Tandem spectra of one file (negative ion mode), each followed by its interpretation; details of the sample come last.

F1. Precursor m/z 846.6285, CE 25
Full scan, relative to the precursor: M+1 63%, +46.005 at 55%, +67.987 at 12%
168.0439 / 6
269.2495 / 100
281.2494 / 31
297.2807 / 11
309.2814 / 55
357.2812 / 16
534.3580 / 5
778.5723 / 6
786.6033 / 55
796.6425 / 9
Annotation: Level 3: PC 17:0_20:1 | C45H88NO8P | [M+HCOO]-. Eluted at 714 s.
Fragment ions: 786.6033 = C44H85NO8P-; 534.3580 = C27H53NO7P-; 357.2812 = C24H37O2-; 309.2814 = C20H37O2-; 297.2807 = C19H37O2-; 281.2494 = C18H33O2-; 269.2495 = C17H33O2-; 168.0439 = C4H11NO4P-

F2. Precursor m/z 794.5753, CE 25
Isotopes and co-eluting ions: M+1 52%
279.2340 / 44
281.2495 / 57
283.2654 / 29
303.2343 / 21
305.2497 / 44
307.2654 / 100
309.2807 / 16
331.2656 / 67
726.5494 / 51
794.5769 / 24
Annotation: Lipid: PE 20:2_20:2 (C45H82NO8P, [M-H]-). Eluted at 713 s.
Fragment ions: 794.5769 = C45H81NO8P- (precursor); 331.2656 = C22H35O2-; 309.2807 = C20H37O2-; 307.2654 = C20H35O2-; 305.2497 = C20H33O2-; 303.2343 = C20H31O2-; 283.2654 = C18H35O2-; 281.2495 = C18H33O2-; 279.2340 = C18H31O2-

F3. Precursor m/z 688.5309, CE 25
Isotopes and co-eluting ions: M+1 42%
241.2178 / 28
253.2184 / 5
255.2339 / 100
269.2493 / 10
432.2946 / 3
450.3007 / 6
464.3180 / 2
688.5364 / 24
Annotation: Ion formula C38H75NO7P-; adduct and structure open. Likely class: Glycerophospholipids. Eluted at 716 s.
Fragment ions: 688.5364 = C38H75NO7P- (precursor); 450.3007 = C22H45NO6P-; 269.2493 = C17H33O2-; 255.2339 = C16H31O2-; 253.2184 = C16H29O2-; 241.2178 = C15H29O2-

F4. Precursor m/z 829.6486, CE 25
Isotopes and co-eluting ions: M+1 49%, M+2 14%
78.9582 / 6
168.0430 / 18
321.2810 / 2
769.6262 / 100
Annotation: Lipid: SM 40:2;O2 (C45H89N2O6P, [M+HCOO]-). Sum composition; the individual chains are not resolved. Eluted at 713 s.
Fragment ions: 769.6262 = C44H86N2O6P-; 168.0430 = C4H11NO4P-

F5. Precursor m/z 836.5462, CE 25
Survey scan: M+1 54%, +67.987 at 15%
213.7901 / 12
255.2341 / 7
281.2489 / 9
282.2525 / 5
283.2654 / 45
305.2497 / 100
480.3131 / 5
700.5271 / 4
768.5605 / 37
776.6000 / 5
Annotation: Lipid PE 38:3 (C43H80NO8P, [M-H+HCOONa]-); chains and positions are not fixed. This ion alone may not settle the call. Eluted at 714 s.
Fragment ions: 700.5271 = C37H76NNaO7P-; 305.2497 = C20H33O2-; 283.2654 = C18H35O2-; 281.2489 = C18H33O2-; 255.2341 = C16H31O2-

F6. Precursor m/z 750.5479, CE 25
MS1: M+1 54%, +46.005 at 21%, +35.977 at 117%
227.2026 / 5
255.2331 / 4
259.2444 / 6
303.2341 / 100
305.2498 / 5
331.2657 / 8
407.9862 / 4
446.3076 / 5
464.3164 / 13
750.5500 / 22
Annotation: C43H77NO7P-; most likely C43H78NO7P as [M-H]-. No structure assigned. Eluted at 716 s.
Fragment ions: 750.5500 = C43H77NO7P- (precursor); 464.3164 = C23H47NO6P-; 331.2657 = C22H35O2-; 305.2498 = C20H33O2-; 303.2341 = C20H31O2-; 259.2444 = C19H31-; 255.2331 = C16H31O2-; 227.2026 = C14H27O2-

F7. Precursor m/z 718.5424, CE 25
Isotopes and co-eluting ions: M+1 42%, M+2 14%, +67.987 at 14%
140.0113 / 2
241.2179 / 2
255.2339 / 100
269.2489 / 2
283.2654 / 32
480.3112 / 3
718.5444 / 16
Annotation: Head-group and chain ions give phosphatidylethanolamine: PE 16:0_18:0, C39H78NO8P, [M-H]-. Eluted at 713 s.
Fragment ions: 718.5444 = C39H77NO8P- (precursor); 283.2654 = C18H35O2-; 255.2339 = C16H31O2-

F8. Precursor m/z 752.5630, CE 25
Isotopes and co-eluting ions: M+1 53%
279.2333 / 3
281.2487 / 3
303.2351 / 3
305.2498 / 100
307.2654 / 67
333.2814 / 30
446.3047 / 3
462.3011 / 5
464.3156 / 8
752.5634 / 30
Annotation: C43H79NO7P-; most likely C43H80NO7P as [M-H]-. No structure assigned. Likely class: Glycerophospholipids. Eluted at 716 s.
Fragment ions: 752.5634 = C43H79NO7P- (precursor); 464.3156 = C23H47NO6P-; 462.3011 = C23H45NO6P-; 333.2814 = C22H37O2-; 307.2654 = C20H35O2-; 305.2498 = C20H33O2-

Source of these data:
Source: Homo sapiens
MS platform: ABI Sciex 6600 TripleTOF
Study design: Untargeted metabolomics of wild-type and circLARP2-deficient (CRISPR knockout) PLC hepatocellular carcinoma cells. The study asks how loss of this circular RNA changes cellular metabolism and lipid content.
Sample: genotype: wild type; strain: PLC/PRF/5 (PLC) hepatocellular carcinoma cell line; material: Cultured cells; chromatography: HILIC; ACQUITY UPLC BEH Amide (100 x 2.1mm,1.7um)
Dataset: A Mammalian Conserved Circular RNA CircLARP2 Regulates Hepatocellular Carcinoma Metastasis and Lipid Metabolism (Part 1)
